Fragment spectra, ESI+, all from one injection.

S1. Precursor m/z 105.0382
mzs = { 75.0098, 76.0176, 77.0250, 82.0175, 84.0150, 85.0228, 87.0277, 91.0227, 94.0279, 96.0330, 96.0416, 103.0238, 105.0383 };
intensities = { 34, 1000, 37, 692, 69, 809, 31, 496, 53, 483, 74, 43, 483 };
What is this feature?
Not annotated. Elutes at 21 s.

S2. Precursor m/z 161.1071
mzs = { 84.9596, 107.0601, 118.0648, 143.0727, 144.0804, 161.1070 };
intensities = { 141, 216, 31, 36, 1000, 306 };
ann = ["", "C6H7N2+ loss of C4H6", "", "", "C10H10N+ loss of NH3", "precursor"]
What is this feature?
Ion formula C10H13N2+; adduct and structure open. May be an in-source fragment. (p = 1.00). Elutes at 22 s.

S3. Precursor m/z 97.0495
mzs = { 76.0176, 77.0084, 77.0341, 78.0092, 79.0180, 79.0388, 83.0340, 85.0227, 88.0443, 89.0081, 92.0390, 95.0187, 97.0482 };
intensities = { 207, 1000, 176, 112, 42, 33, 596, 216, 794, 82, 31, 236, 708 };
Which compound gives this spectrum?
Unknown. Elutes at 20 s.

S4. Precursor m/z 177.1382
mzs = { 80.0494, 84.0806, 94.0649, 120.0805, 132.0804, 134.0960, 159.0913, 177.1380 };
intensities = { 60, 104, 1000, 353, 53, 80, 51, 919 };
ann = ["C5H6N+ loss of C6H11N", "C5H10N+ loss of C6H7N", "C6H8N+ loss of C5H9N", "C8H10N+ loss of C3H7N", "C9H10N+ loss of C2H7N", "C9H12N+ loss of C2H5N", "", "precursor"]
Best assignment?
Ion formula C11H17N2+; adduct and structure open. (p = 1.00). Elutes at 24 s.
Structure candidates, most likely first: N-Methylnicotinium, CN1CCCC1c1ccc[n+](C)c1 as [M]+ (0.20); Methylnicotine, Cc1ccc(C2CCCN2C)cn1 as [M+H]+ (0.06); not listed (0.74)

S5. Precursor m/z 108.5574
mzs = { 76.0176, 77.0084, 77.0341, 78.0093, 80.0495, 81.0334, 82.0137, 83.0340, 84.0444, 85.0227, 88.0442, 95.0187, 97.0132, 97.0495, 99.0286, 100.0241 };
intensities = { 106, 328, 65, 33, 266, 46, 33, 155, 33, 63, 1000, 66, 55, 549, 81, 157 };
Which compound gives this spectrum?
Unknown. Elutes at 20 s.

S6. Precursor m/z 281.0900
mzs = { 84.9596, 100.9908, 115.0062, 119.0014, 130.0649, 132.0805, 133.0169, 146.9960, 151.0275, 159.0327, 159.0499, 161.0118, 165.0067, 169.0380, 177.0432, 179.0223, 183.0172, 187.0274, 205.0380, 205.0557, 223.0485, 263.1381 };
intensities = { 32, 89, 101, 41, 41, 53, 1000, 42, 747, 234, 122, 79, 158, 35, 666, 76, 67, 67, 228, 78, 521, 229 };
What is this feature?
No annotation. Elutes at 21 s.

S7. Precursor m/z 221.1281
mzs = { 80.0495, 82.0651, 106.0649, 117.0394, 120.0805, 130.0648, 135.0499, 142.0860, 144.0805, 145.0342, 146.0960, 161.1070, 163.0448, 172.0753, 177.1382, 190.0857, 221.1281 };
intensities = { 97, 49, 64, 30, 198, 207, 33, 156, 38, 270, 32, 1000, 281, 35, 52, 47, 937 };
ann = ["C5H6N+ loss of C7H11NO2", "C5H8N+ loss of C7H9NO2", "C7H8N+ loss of C5H9NO2", "", "C8H10N+ loss of C4H7NO2", "C9H8N+ loss of C3H9NO2", "", "C7H12NO2+ loss of C5H5N", "", "", "", "C10H13N2+ loss of C2H4O2", "", "", "C11H17N2+ loss of CO2", "C11H12NO2+ loss of CH5N", "precursor"]
What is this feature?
Likely formula C12H16N2O2 ([M+H]+, ion C12H17N2O2+). (p = 0.98). Elutes at 22 s.
Structure candidates for C12H16N2O2 [M+H]+, most likely first: CN1C(CC(=O)O)CCC1c1cccnc1 (in silico) (0.18); not listed (0.82)

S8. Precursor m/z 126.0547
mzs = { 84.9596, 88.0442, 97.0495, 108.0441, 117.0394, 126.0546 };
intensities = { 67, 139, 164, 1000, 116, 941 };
ann = ["", "", "", "C6H6NO+ loss of H2O", "", "precursor"]
Annotation?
Likely formula C6H7NO2 ([M+H]+, ion C6H8NO2+). (p = 0.92). Elutes at 20 s.
Structure candidates for C6H7NO2 [M+H]+, most likely first: 4-Aminocatechol, Nc1ccc(O)c(O)c1 (0.12); not listed (0.88)

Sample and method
MS platform: Q Exactive
Sample: extract: methanol-water (1:1); method: C18 reverse phase, ESI positive, Q Exactive; run type: standard; material: tobacco stain extract
Dataset: phase2 1000 teeth
Accession: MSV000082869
